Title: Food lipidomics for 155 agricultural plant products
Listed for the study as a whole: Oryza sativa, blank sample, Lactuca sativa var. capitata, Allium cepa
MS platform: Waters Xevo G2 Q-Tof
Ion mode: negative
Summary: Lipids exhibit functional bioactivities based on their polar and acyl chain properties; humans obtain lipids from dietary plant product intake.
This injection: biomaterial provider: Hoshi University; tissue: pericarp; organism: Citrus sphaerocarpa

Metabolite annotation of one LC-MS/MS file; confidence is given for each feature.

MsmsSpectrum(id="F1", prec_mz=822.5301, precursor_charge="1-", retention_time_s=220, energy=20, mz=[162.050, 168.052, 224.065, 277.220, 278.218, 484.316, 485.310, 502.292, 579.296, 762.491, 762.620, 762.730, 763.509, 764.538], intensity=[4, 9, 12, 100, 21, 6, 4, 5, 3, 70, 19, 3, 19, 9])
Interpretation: Tentative: PC 18:3_18:3 (C44H76NO8P, [M+HCOO]-). Chain lengths come from the fragments; sn-positions and double-bond positions are open.
Peak assignments: 277.220 = C18H29O2-; 502.292 = C25H45NO7P-

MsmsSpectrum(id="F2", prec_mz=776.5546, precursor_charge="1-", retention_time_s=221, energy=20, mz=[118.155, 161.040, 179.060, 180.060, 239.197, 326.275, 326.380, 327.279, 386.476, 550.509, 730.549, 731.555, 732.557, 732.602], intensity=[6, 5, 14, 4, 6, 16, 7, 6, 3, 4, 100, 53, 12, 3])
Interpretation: Composition C41H78NO12-; not identified further.
Peak assignments: 326.380 = C22H48N-; 730.549 = C40H76NO10- loss of CH2O2

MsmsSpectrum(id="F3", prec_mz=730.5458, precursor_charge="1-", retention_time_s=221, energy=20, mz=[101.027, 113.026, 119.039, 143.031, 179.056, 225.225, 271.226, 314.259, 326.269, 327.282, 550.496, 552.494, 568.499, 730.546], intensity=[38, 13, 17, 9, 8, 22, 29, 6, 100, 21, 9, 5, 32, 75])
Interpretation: C40H76NO10-; most likely C40H77NO10 as [M-H]-. No structure assigned.
Peak assignments: 113.026 = C5H5O3-; 179.056 = C6H11O6-; 225.225 = C15H29O-; 271.226 = C16H31O3-; 326.269 = C19H36NO3-; 550.496 = C38H64NO-; 568.499 = C34H66NO5-; 730.546 = C40H76NO10- precursor
